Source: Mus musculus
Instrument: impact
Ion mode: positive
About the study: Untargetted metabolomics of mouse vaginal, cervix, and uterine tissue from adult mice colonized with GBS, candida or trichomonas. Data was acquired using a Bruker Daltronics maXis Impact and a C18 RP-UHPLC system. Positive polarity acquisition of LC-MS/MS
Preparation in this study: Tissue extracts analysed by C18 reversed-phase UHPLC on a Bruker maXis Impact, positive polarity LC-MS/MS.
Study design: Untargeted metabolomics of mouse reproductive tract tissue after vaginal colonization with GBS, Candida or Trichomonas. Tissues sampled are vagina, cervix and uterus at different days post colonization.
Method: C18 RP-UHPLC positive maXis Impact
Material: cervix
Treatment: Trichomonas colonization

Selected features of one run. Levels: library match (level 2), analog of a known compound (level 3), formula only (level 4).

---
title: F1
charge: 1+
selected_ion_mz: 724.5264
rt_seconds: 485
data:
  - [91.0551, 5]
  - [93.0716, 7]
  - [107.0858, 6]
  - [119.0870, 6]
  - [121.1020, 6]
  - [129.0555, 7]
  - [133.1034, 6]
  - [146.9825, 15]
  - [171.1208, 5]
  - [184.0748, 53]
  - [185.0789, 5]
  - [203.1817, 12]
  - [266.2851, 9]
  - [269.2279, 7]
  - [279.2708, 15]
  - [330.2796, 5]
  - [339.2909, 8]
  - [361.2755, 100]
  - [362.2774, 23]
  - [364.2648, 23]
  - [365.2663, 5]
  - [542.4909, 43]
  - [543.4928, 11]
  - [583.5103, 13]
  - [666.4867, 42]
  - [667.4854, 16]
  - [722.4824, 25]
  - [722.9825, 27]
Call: Fragments: 361.2755 C23H37O3+, 279.2708 C19H35O+, 203.1817 C15H23+, 184.0748 C5H15NO4P+. The ion is C41H75NO7P+. Class: Glycerophospholipids. Estimated probability 0.99.

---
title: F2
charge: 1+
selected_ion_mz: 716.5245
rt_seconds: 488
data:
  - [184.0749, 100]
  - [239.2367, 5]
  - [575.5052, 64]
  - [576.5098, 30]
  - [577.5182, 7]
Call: Peaks explained: 575.5052 C37H67O4+, 184.0749 C5H15NO4P+. The ion is C39H75NO8P+. Class: Glycerophospholipids. Estimated probability 1.00.

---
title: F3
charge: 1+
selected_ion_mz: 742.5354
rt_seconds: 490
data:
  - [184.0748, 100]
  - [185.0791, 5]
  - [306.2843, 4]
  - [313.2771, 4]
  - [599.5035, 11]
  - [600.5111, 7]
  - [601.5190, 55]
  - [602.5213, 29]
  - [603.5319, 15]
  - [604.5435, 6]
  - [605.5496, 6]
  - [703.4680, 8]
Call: Fragments: 602.5213 C38H68NO4+, 313.2771 C19H37O3+, 306.2843 C20H36NO+, 184.0748 C5H15NO4P+. The ion is C41H77NO8P+. Estimated probability 0.99.

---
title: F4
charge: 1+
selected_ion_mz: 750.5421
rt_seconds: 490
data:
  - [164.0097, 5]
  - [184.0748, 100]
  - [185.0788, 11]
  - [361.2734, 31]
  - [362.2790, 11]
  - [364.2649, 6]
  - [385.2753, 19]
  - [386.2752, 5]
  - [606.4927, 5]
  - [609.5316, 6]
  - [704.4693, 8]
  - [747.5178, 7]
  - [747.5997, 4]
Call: The ion is C43H77NO7P+. Class: Glycerophospholipids. Estimated probability 0.99.

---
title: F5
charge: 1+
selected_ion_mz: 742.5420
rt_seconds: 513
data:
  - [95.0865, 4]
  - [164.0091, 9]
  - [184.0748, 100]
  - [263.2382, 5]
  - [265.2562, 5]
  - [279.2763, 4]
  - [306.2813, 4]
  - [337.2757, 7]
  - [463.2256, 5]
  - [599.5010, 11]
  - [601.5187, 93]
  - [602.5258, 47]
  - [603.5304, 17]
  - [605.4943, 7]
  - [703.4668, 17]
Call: Peaks explained: 605.4943 C34H70O6P+, 337.2757 C21H37O3+, 306.2813 C20H36NO+, 265.2562 C18H33O+, 263.2382 C18H31O+, 184.0748 C5H15NO4P+. The ion is C41H77NO8P+. Class: Glycerophospholipids. Estimated probability 0.99.

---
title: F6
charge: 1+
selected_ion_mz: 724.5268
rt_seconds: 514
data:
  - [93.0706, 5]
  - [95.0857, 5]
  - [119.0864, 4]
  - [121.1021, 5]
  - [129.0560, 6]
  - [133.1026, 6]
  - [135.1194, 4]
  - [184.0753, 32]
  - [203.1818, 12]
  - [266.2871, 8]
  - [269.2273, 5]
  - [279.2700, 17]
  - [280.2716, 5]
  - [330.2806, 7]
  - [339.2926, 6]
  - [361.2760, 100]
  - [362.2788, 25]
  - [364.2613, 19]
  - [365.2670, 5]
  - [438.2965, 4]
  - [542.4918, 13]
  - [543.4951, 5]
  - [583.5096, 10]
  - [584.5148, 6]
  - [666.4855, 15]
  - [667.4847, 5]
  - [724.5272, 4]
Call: The ion is C41H75NO7P+. Estimated probability 1.00.

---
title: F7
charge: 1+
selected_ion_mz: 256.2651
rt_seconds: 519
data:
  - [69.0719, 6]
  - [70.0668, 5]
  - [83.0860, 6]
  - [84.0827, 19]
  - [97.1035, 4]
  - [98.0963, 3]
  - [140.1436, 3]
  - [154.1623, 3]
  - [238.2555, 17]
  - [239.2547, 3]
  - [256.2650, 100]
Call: Fragments: 238.2555 C16H32N+, 84.0827 C5H10N+. Ion C16H34NO+, likely [M+H]+ of C16H33NO; structure open. Estimated probability 0.98.

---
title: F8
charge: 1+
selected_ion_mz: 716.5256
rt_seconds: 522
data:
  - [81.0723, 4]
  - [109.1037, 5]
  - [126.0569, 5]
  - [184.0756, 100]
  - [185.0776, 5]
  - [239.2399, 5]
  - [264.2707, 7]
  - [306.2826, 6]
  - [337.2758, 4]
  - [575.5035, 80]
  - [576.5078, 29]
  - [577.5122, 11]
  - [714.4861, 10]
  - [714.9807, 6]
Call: Fragment formulas: 306.2826 C20H36NO+, 264.2707 C18H34N+, 184.0756 C5H15NO4P+. The ion is C39H75NO8P+. Class: Glycerophospholipids. Estimated probability 1.00.

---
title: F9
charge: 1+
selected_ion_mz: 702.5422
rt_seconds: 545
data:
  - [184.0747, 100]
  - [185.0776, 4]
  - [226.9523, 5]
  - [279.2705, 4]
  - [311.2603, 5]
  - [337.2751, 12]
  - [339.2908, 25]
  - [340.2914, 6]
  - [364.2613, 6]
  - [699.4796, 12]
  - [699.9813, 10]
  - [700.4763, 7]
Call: Fragments: 339.2908 C21H39O3+, 337.2751 C21H37O3+, 311.2603 C19H35O3+, 184.0747 C5H15NO4P+. The ion is C39H77NO7P+. Class: Glycerophospholipids. Estimated probability 0.94.

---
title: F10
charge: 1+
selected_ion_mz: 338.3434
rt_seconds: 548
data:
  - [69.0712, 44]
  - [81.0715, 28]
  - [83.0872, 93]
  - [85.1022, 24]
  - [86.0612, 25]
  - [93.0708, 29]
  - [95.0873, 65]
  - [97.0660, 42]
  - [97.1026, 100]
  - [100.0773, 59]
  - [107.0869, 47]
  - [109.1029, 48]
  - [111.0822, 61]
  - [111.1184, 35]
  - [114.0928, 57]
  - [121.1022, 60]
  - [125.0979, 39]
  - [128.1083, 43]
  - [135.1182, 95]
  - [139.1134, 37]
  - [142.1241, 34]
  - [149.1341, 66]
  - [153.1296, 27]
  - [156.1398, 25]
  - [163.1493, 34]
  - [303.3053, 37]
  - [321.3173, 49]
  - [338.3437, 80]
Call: C22H43NO, seen as [M+H]+: FA 22:1 amide. Double-bond position and branching are not determined. Compound class: fatty acid amide.

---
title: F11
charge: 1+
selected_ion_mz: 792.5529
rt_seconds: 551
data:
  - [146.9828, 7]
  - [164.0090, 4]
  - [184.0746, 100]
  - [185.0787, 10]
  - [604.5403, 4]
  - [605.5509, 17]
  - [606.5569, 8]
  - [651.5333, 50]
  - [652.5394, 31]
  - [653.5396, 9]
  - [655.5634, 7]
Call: Assigned ions: 652.5394 C42H70NO4+, 184.0746 C5H15NO4P+. The ion is C45H79NO8P+. Estimated probability 0.97.

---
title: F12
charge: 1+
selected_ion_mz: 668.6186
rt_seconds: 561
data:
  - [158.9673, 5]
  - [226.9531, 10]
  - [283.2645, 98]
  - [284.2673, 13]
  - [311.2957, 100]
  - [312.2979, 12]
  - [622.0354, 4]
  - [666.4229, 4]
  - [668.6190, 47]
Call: Fragments: 311.2957 C20H39O2+, 283.2645 C18H35O2+. Best ion formula, uncertain: C41H82NO5+.

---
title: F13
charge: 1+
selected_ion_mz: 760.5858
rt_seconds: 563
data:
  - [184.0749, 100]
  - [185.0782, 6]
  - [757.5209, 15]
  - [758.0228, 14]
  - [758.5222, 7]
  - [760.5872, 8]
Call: Lipid PC 34:1 (C42H82NO8P, [M+H]+); chains and positions are not fixed. Estimated probability 0.98.

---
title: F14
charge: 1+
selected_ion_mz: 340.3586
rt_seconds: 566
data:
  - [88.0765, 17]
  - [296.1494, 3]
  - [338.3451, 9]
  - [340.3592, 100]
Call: The ion is C22H46NO+. Estimated probability 0.93.
Candidates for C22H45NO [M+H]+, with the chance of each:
  0.11 Docosanamide, CCCCCCCCCCCCCCCCCCCCCC(N)=O
  0.05 4-octadecylmorpholine, CCCCCCCCCCCCCCCCCCN1CCOCC1
  0.03 4-(16-methylheptadecyl)morpholine, CC(C)CCCCCCCCCCCCCCCN1CCOCC1
  0.81 not listed

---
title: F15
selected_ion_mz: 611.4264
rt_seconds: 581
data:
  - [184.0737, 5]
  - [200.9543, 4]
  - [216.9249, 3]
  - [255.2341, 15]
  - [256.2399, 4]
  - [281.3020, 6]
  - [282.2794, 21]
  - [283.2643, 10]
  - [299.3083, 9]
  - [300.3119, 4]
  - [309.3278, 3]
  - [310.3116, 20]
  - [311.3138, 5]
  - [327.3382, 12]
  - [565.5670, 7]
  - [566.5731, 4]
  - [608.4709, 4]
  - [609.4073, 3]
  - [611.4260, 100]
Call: Unknown.

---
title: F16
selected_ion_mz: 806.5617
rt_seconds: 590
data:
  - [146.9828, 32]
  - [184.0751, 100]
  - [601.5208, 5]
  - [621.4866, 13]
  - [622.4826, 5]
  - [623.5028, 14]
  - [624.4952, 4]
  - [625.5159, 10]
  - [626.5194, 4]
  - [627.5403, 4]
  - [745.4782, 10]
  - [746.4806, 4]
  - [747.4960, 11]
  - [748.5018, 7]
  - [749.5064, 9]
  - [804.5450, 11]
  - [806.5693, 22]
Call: Unassigned.

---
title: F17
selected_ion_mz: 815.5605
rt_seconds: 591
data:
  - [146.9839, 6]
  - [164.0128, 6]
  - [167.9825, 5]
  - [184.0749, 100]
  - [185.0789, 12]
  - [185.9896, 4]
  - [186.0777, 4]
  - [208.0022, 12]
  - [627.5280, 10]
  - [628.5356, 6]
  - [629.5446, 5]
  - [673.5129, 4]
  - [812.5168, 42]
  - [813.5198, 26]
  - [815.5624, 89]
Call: No annotation.

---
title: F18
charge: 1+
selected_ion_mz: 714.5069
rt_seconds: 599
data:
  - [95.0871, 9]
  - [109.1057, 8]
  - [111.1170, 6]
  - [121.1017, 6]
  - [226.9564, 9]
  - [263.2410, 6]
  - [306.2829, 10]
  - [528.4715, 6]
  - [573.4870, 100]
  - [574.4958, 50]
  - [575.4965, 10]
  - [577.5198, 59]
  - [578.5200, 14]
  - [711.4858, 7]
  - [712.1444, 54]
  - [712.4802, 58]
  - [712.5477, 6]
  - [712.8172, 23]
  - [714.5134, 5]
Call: Assigned ions: 578.5200 C36H68NO4+, 306.2829 C20H36NO+, 121.1017 C9H13+, 95.0871 C7H11+. Lipid PE 34:3 (C39H72NO8P, [M+H]+); chains and positions are not fixed. Estimated probability 1.00.

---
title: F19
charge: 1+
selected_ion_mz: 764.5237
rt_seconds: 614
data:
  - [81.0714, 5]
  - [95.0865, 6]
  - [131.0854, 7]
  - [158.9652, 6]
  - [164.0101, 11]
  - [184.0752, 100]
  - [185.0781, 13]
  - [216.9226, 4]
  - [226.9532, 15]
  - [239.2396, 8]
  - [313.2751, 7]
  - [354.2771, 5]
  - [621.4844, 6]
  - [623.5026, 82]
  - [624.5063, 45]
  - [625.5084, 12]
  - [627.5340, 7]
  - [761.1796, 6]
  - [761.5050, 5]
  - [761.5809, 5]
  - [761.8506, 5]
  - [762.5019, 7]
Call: Assigned ions: 239.2396 C16H31O+, 184.0752 C5H15NO4P+. The ion is C43H75NO8P+. Estimated probability 0.99.

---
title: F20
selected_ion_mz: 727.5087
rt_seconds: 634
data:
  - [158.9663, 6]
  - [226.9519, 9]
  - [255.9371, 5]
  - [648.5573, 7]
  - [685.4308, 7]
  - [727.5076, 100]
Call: Not annotated.
